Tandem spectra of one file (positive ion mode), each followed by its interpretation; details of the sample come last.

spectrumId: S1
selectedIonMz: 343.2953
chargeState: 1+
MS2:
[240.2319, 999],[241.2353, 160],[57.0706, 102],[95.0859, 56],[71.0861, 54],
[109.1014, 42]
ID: Neutral formula C19H38N2O3 ([M+H]+); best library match Lauramidopropyl betaine, SMILES CCCCCCCCCCCC(=O)NCCC[N+](C)(C)CC(=O)[O-]. Chain isomers are possible. RT 2.6 min.
Peak formulas, by exact mass: 57.0706 C4H9+; 71.0861 C5H11+; 95.0859 C7H11+; 109.1014 C8H13+; 240.2319 C15H30NO+ (loss of C4H9NO2)

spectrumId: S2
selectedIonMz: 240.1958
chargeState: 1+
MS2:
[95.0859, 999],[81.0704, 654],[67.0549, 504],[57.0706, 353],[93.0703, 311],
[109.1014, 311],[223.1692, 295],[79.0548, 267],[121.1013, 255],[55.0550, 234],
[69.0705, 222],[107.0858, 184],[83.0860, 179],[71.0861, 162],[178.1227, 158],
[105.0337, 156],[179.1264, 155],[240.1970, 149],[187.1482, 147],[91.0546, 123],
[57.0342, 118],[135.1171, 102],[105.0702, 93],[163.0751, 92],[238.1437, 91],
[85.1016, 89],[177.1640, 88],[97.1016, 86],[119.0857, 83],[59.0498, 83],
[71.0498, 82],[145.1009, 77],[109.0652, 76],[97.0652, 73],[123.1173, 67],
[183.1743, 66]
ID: Composition C14H26NO2+; not identified further. (p = 1.00). RT 2.6 min.
Peak formulas, by exact mass: 55.0550 C4H7+ (loss of C10H19NO2); 57.0342 C3H5O+ (loss of C11H21NO); 57.0706 C4H9+ (loss of C10H17NO2); 59.0498 C3H7O+ (loss of C11H19NO); 67.0549 C5H7+ (loss of C9H19NO2); 69.0705 C5H9+ (loss of C9H17NO2); 71.0498 C4H7O+ (loss of C10H19NO); 71.0861 C5H11+ (loss of C9H15NO2); 79.0548 C6H7+ (loss of C8H19NO2); 81.0704 C6H9+ (loss of C8H17NO2); 83.0860 C6H11+ (loss of C8H15NO2); 85.1016 C6H13+ (loss of C8H13NO2); 91.0546 C7H7+ (loss of C7H19NO2); 93.0703 C7H9+ (loss of C7H17NO2); 95.0859 C7H11+ (loss of C7H15NO2); 97.0652 C6H9O+ (loss of C8H17NO); 97.1016 C7H13+ (loss of C7H13NO2); 105.0337 C7H5O+ (loss of C7H21NO); 105.0702 C8H9+ (loss of C6H17NO2); 107.0858 C8H11+ (loss of C6H15NO2); 109.0652 C7H9O+ (loss of C7H17NO); 109.1014 C8H13+ (loss of C6H13NO2); 119.0857 C9H11+ (loss of C5H15NO2); 121.1013 C9H13+ (loss of C5H13NO2); 123.1173 C9H15+ (loss of C5H11NO2); 135.1171 C10H15+ (loss of C4H11NO2); 145.1009 C11H13+ (loss of C3H13NO2); 177.1640 C13H21+ (loss of CH5NO2); 178.1227 C11H16NO+ (loss of C3H10O); 183.1743 C12H23O+ (loss of C2H3NO); 187.1482 C14H19+ (loss of 2 H2O + NH3); 223.1692 C14H23O2+ (loss of NH3); 240.1970 C14H26NO2+ (precursor)

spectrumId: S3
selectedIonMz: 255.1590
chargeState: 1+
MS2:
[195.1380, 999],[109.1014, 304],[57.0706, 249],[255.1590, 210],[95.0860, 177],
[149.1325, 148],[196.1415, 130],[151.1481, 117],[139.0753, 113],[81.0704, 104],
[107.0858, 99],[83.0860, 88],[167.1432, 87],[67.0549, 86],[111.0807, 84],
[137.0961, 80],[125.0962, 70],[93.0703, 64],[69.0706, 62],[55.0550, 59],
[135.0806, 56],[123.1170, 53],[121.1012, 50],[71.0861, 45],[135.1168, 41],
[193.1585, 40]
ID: Composition C14H23O4+; not identified further. (p = 0.99). RT 2.7 min.
Peak formulas, by exact mass: 55.0550 C4H7+; 57.0706 C4H9+ (loss of C10H14O4); 67.0549 C5H7+ (loss of C9H16O4); 69.0706 C5H9+ (loss of C9H14O4); 71.0861 C5H11+ (loss of C9H12O4); 81.0704 C6H9+ (loss of C8H14O4); 83.0860 C6H11+ (loss of C8H12O4); 93.0703 C7H9+ (loss of C7H14O4); 95.0860 C7H11+ (loss of C7H12O4); 107.0858 C8H11+ (loss of C6H12O4); 109.1014 C8H13+ (loss of C6H10O4); 111.0807 C7H11O+ (loss of C7H12O3); 121.1012 C9H13+ (loss of C5H10O4); 123.1170 C9H15+ (loss of C5H8O4); 125.0962 C8H13O+ (loss of C6H10O3); 135.0806 C9H11O+ (loss of C5H12O3); 135.1168 C10H15+ (loss of C4H8O4); 137.0961 C9H13O+ (loss of C5H10O3); 139.0753 C8H11O2+ (loss of C6H12O2); 149.1325 C11H17+ (loss of C3H6O4); 151.1481 C11H19+ (loss of C3H4O4); 167.1432 C11H19O+ (loss of C3H4O3); 193.1585 C13H21O+ (loss of CH2O3); 195.1380 C12H19O2+ (loss of C2H4O2); 255.1590 C14H23O4+ (precursor)

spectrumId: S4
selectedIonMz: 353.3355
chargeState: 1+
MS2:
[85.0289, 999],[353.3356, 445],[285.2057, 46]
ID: Unknown. RT 2.7 min.

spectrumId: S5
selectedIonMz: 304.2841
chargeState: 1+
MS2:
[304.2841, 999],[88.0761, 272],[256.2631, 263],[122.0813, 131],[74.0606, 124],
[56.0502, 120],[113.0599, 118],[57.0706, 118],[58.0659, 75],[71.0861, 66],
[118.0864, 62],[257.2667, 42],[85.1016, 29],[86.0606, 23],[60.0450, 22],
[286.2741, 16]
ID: Composition C17H38NO3+; not identified further. Likely class: Organonitrogen compounds. (p = 0.98). RT 2.7 min.
Peak formulas, by exact mass: 56.0502 C3H6N+; 57.0706 C4H9+; 58.0659 C3H8N+; 60.0450 C2H6NO+; 71.0861 C5H11+; 74.0606 C3H8NO+; 85.1016 C6H13+; 86.0606 C4H8NO+; 88.0761 C4H10NO+; 113.0599 C6H9O2+ (loss of C11H29NO); 118.0864 C5H12NO2+ (loss of C12H26O); 122.0813 C4H12NO3+ (loss of C13H26); 256.2631 C16H34NO+ (loss of CH4O2); 286.2741 C17H36NO2+ (loss of H2O); 304.2841 C17H38NO3+ (precursor)

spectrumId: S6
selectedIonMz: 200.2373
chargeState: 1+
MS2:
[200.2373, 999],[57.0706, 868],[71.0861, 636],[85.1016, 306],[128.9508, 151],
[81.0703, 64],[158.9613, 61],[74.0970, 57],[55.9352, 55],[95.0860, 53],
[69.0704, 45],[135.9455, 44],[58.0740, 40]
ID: Composition C13H30N+; not identified further. (p = 1.00). RT 2.7 min.
Peak formulas, by exact mass: 57.0706 C4H9+ (loss of C9H21N); 69.0704 C5H9+ (loss of C8H21N); 71.0861 C5H11+ (loss of C8H19N); 74.0970 C4H12N+ (loss of C9H18); 85.1016 C6H13+ (loss of C7H17N); 200.2373 C13H30N+ (precursor)

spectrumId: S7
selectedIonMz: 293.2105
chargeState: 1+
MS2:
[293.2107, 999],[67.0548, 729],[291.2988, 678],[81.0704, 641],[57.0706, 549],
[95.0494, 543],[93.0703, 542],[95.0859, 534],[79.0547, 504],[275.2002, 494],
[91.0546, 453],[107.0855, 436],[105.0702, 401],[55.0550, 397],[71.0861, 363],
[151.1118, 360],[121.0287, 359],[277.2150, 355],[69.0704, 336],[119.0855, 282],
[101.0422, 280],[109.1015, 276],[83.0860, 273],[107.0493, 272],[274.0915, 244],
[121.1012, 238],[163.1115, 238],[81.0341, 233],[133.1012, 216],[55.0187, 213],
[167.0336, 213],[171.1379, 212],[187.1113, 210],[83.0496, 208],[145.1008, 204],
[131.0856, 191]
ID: Composition C18H29O3+; not identified further. (p = 1.00). RT 2.7 min.
Peak formulas, by exact mass: 55.0187 C3H3O+; 55.0550 C4H7+; 57.0706 C4H9+; 67.0548 C5H7+; 69.0704 C5H9+; 71.0861 C5H11+; 79.0547 C6H7+; 81.0341 C5H5O+; 81.0704 C6H9+; 83.0496 C5H7O+; 83.0860 C6H11+; 91.0546 C7H7+; 93.0703 C7H9+; 95.0494 C6H7O+ (loss of C12H22O2); 95.0859 C7H11+ (loss of C11H18O3); 105.0702 C8H9+ (loss of C10H20O3); 107.0493 C7H7O+ (loss of C11H22O2); 107.0855 C8H11+ (loss of C10H18O3); 109.1015 C8H13+ (loss of C10H16O3); 119.0855 C9H11+ (loss of C9H18O3); 121.0287 C7H5O2+ (loss of C11H24O); 121.1012 C9H13+ (loss of C9H16O3); 131.0856 C10H11+ (loss of C8H18O3); 133.1012 C10H13+ (loss of C8H16O3); 145.1008 C11H13+ (loss of C7H16O3); 151.1118 C10H15O+ (loss of C8H14O2); 163.1115 C11H15O+ (loss of C7H14O2); 171.1379 C10H19O2+ (loss of C8H10O); 275.2002 C18H27O2+ (loss of H2O); 293.2107 C18H29O3+ (precursor)

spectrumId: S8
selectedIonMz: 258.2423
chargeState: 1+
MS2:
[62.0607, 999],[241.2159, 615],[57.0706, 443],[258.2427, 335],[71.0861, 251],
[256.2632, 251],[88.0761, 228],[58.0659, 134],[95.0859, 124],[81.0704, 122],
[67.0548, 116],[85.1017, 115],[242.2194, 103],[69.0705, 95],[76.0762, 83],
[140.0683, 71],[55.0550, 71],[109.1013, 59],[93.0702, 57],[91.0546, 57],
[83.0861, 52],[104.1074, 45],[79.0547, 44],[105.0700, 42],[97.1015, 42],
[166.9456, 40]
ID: Fragments are those of a N-acylethanolamine. Mass fits NAE 13:0, C15H31NO2, as [M+H]+. The spectrum gives chain length, not branching or attachment site. RT 2.7 min.
Peak formulas, by exact mass: 55.0550 C4H7+; 57.0706 C4H9+; 58.0659 C3H8N+; 62.0607 C2H8NO+ (loss of C13H24O); 67.0548 C5H7+ (loss of C10H25NO2); 69.0705 C5H9+ (loss of C10H23NO2); 71.0861 C5H11+ (loss of C10H21NO2); 76.0762 C3H10NO+ (loss of C12H22O); 79.0547 C6H7+ (loss of C9H25NO2); 81.0704 C6H9+ (loss of C9H23NO2); 83.0861 C6H11+ (loss of C9H21NO2); 85.1017 C6H13+ (loss of C9H19NO2); 88.0761 C4H10NO+ (loss of C11H22O); 91.0546 C7H7+ (loss of C8H25NO2); 93.0702 C7H9+ (loss of C8H23NO2); 95.0859 C7H11+ (loss of C8H21NO2); 97.1015 C7H13+ (loss of C8H19NO2); 105.0700 C8H9+ (loss of C7H23NO2); 109.1013 C8H13+ (loss of C7H19NO2); 241.2159 C15H29O2+ (loss of NH3); 258.2427 C15H32NO2+ (precursor)

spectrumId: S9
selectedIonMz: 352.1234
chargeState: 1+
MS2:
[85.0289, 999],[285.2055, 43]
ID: Tentative composition C13H22NO10+. (p = 0.69). RT 2.7 min.
Peak formulas, by exact mass: 85.0289 C4H5O2+

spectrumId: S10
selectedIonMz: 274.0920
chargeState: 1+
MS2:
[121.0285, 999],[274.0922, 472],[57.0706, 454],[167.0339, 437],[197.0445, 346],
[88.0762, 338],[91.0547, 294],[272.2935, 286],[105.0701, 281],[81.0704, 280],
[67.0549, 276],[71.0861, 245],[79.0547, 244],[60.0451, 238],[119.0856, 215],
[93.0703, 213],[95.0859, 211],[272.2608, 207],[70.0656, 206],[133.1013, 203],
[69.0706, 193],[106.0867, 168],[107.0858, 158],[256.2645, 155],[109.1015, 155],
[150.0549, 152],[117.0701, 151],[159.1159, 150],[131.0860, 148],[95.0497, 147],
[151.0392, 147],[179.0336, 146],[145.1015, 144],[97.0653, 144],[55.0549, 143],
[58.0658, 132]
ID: Composition C11H16NO7+; not identified further. (p = 0.99). RT 2.7 min.
Chance of each structure: 5-N-Acetyl-2-deoxy-2,3-didehydro-neuraminic acid, CC(=O)NC1C(O)C=C(C(=O)O)OC1C(O)C(O)CO as [M+H-H2O]+ (30%); CC1=NC2C(C=C(C(=O)O)OC2C(O)C(O)CO)O1 as [M+H]+ (7%); CC(=O)NC1C(O)C=C(C(=O)O)OC1C(O)C=CO as [M+H]+ (in silico) (4%); none of these (59%)
Peak formulas, by exact mass: 55.0549 C4H7+; 57.0706 C4H9+; 58.0658 C3H8N+; 60.0451 C2H6NO+; 67.0549 C5H7+; 69.0706 C5H9+; 70.0656 C4H8N+; 71.0861 C5H11+; 79.0547 C6H7+ (loss of C5H9NO7); 81.0704 C6H9+ (loss of C5H7NO7); 88.0762 C4H10NO+ (loss of C7H6O6); 91.0547 C7H7+ (loss of C4H9NO7); 93.0703 C7H9+ (loss of C4H7NO7); 95.0497 C6H7O+ (loss of C5H9NO6); 95.0859 C7H11+ (loss of C4H5NO7); 97.0653 C6H9O+ (loss of C5H7NO6); 105.0701 C8H9+ (loss of C3H7NO7); 106.0867 C4H12NO2+ (loss of C7H4O5); 107.0858 C8H11+ (loss of C3H5NO7); 109.1015 C8H13+ (loss of C3H3NO7); 117.0701 C9H9+ (loss of C2H7NO7); 119.0856 C9H11+ (loss of C2H5NO7); 121.0285 C7H5O2+ (loss of C4H11NO5); 131.0860 C10H11+ (loss of CH5NO7); 133.1013 C10H13+ (loss of CH3NO7); 150.0549 C8H8NO2+ (loss of C3H8O5); 151.0392 C8H7O3+ (loss of C3H9NO4); 167.0339 C8H7O4+ (loss of C3H9NO3); 179.0336 C9H7O4+ (loss of C2H9NO3); 197.0445 C9H9O5+ (loss of C2H7NO2); 274.0922 C11H16NO7+ (precursor)

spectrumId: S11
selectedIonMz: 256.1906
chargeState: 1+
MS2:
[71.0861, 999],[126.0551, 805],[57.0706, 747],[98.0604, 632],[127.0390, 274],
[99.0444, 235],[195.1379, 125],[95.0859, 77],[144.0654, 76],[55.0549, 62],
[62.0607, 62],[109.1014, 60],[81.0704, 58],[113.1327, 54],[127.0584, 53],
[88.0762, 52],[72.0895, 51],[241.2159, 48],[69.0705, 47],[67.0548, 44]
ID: Composition C14H26NO3+; not identified further. (p = 1.00). RT 2.7 min.
Peak formulas, by exact mass: 55.0549 C4H7+; 57.0706 C4H9+ (loss of C10H17NO3); 62.0607 C2H8NO+ (loss of C12H18O2); 67.0548 C5H7+ (loss of C9H19NO3); 69.0705 C5H9+ (loss of C9H17NO3); 71.0861 C5H11+ (loss of C9H15NO3); 81.0704 C6H9+ (loss of C8H17NO3); 88.0762 C4H10NO+ (loss of C10H16O2); 95.0859 C7H11+ (loss of C7H15NO3); 98.0604 C5H8NO+ (loss of C9H18O2); 99.0444 C5H7O2+ (loss of C9H19NO); 109.1014 C8H13+ (loss of C6H13NO3); 113.1327 C8H17+ (loss of C6H9NO3); 126.0551 C6H8NO2+ (loss of C8H18O); 127.0390 C6H7O3+ (loss of C8H19N); 144.0654 C6H10NO3+ (loss of C8H16); 195.1379 C12H19O2+ (loss of C2H7NO)

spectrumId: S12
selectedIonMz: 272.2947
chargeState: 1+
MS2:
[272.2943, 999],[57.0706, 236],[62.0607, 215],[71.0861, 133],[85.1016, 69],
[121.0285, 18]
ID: Composition C17H38NO+; not identified further. (p = 1.00). RT 2.8 min.
Peak formulas, by exact mass: 57.0706 C4H9+; 62.0607 C2H8NO+; 71.0861 C5H11+; 85.1016 C6H13+ (loss of C11H25NO); 272.2943 C17H38NO+ (precursor)

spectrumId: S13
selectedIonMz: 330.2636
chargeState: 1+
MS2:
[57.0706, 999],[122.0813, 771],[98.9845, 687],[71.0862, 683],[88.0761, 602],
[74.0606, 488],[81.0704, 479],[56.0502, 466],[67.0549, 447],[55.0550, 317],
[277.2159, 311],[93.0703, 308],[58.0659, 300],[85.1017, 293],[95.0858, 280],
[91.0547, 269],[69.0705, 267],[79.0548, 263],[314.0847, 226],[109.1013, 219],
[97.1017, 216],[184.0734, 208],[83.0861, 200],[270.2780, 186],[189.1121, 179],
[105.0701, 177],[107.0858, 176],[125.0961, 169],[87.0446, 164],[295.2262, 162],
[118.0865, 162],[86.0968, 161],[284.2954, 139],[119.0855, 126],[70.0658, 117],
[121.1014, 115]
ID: Composition C18H36NO4+; not identified further. (p = 1.00). RT 2.8 min.
Peak formulas, by exact mass: 55.0550 C4H7+; 57.0706 C4H9+; 67.0549 C5H7+; 69.0705 C5H9+; 71.0862 C5H11+; 79.0548 C6H7+; 81.0704 C6H9+; 83.0861 C6H11+; 85.1017 C6H13+; 87.0446 C4H7O2+; 91.0547 C7H7+; 93.0703 C7H9+; 95.0858 C7H11+; 97.1017 C7H13+; 105.0701 C8H9+; 107.0858 C8H11+; 109.1013 C8H13+; 119.0855 C9H11+; 121.1014 C9H13+; 125.0961 C8H13O+; 189.1121 C9H17O4+ (loss of C9H19N); 277.2159 C18H29O2+ (loss of 2 H2O + NH3); 295.2262 C18H31O3+ (loss of H2O + NH3)

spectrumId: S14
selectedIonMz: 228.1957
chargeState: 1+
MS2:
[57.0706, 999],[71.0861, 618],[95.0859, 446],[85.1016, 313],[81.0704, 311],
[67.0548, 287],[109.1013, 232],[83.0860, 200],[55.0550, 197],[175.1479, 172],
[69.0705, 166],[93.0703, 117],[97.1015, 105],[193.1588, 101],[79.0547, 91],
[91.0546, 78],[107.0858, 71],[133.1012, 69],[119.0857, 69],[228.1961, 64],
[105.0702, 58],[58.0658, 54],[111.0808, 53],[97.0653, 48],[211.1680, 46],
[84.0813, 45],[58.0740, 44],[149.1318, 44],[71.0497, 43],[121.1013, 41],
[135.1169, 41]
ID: Likely formula C13H22O2 ([M+NH4]+, ion C13H26NO2+). (p = 0.97). RT 2.8 min.
Peak formulas, by exact mass: 55.0550 C4H7+ (loss of C9H19NO2); 57.0706 C4H9+ (loss of C9H17NO2); 67.0548 C5H7+ (loss of C8H19NO2); 69.0705 C5H9+ (loss of C8H17NO2); 71.0497 C4H7O+ (loss of C9H19NO); 71.0861 C5H11+ (loss of C8H15NO2); 79.0547 C6H7+ (loss of C7H19NO2); 81.0704 C6H9+ (loss of C7H17NO2); 83.0860 C6H11+ (loss of C7H15NO2); 85.1016 C6H13+ (loss of C7H13NO2); 91.0546 C7H7+ (loss of C6H19NO2); 93.0703 C7H9+ (loss of C6H17NO2); 95.0859 C7H11+ (loss of C6H15NO2); 97.0653 C6H9O+ (loss of C7H17NO); 97.1015 C7H13+ (loss of C6H13NO2); 105.0702 C8H9+ (loss of C5H17NO2); 107.0858 C8H11+ (loss of C5H15NO2); 109.1013 C8H13+ (loss of C5H13NO2); 111.0808 C7H11O+ (loss of C6H15NO); 119.0857 C9H11+ (loss of C4H15NO2); 121.1013 C9H13+ (loss of C4H13NO2); 133.1012 C10H13+ (loss of C3H13NO2); 135.1169 C10H15+ (loss of C3H11NO2); 175.1479 C13H19+ (loss of 2 H2O + NH3); 193.1588 C13H21O+ (loss of H2O + NH3); 228.1961 C13H26NO2+ (precursor)

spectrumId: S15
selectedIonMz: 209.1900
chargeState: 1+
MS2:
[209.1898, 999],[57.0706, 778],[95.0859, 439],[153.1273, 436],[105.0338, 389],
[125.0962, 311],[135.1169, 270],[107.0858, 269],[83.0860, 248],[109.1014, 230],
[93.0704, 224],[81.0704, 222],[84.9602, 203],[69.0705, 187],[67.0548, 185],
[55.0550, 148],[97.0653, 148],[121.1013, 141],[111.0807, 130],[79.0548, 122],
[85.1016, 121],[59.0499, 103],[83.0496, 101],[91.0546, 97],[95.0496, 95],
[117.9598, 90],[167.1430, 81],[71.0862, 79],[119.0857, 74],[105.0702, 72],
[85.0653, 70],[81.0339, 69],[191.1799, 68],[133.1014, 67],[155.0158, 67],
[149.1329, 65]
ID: Composition C14H25O+; not identified further. (p = 1.00). RT 2.8 min.
Peak formulas, by exact mass: 55.0550 C4H7+ (loss of C10H18O); 57.0706 C4H9+ (loss of C10H16O); 59.0499 C3H7O+ (loss of C11H18); 67.0548 C5H7+ (loss of C9H18O); 69.0705 C5H9+ (loss of C9H16O); 71.0862 C5H11+ (loss of C9H14O); 79.0548 C6H7+ (loss of C8H18O); 81.0339 C5H5O+ (loss of C9H20); 81.0704 C6H9+ (loss of C8H16O); 83.0496 C5H7O+ (loss of C9H18); 83.0860 C6H11+ (loss of C8H14O); 85.0653 C5H9O+ (loss of C9H16); 85.1016 C6H13+ (loss of C8H12O); 91.0546 C7H7+ (loss of C7H18O); 93.0704 C7H9+ (loss of C7H16O); 95.0496 C6H7O+ (loss of C8H18); 95.0859 C7H11+ (loss of C7H14O); 97.0653 C6H9O+ (loss of C8H16); 105.0702 C8H9+ (loss of C6H16O); 107.0858 C8H11+ (loss of C6H14O); 109.1014 C8H13+ (loss of C6H12O); 111.0807 C7H11O+ (loss of C7H14); 121.1013 C9H13+ (loss of C5H12O); 125.0962 C8H13O+ (loss of C6H12); 135.1169 C10H15+ (loss of C4H10O); 149.1329 C11H17+ (loss of C3H8O); 153.1273 C10H17O+ (loss of C4H8); 167.1430 C11H19O+ (loss of C3H6); 191.1799 C14H23+ (loss of H2O); 209.1898 C14H25O+ (precursor)

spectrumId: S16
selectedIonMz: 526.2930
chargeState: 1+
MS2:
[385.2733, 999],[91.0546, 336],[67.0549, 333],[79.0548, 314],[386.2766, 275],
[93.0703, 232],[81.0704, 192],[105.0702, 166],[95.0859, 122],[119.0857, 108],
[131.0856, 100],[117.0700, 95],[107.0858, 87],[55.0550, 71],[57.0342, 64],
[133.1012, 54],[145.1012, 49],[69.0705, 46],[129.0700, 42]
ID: lysophosphatidylethanolamine; LPE 22:6; C27H44NO7P; [M+H]+. The chain is known only by its carbons and double bonds. RT 2.8 min.
Peak formulas, by exact mass: 55.0550 C4H7+; 57.0342 C3H5O+; 67.0549 C5H7+; 69.0705 C5H9+; 79.0548 C6H7+; 81.0704 C6H9+; 91.0546 C7H7+; 93.0703 C7H9+; 95.0859 C7H11+; 105.0702 C8H9+; 107.0858 C8H11+; 117.0700 C9H9+; 119.0857 C9H11+; 129.0700 C10H9+; 131.0856 C10H11+; 133.1012 C10H13+; 145.1012 C11H13+

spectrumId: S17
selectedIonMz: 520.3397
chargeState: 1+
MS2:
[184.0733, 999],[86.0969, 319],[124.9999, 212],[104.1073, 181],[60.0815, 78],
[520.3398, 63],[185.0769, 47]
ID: lysophosphatidylcholine; LPC 18:2; C26H50NO7P; [M+H]+. RT 2.8 min.
Peak formulas, by exact mass: 60.0815 C3H10N+; 86.0969 C5H12N+; 104.1073 C5H14NO+; 124.9999 C2H6O4P+; 184.0733 C5H15NO4P+; 520.3398 C26H51NO7P+ (precursor)

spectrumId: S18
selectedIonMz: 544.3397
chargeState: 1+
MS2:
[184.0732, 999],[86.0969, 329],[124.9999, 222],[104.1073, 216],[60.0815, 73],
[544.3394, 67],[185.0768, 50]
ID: lysophosphatidylcholine; LPC 20:4; C28H50NO7P; [M+H]+. Double-bond position and branching are not determined. RT 2.8 min.
Peak formulas, by exact mass: 60.0815 C3H10N+; 86.0969 C5H12N+; 104.1073 C5H14NO+; 124.9999 C2H6O4P+; 184.0732 C5H15NO4P+; 544.3394 C28H51NO7P+ (precursor)

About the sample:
Source: Mus musculus
Mass spectrometer: Q Exactive
Method: C8 column, positive mode, Q Exactive
Extract: methanol-water (1:1)
Latitude and longitude as deposited: 35.19 N, 97.44 W
Material: heart slices
Study: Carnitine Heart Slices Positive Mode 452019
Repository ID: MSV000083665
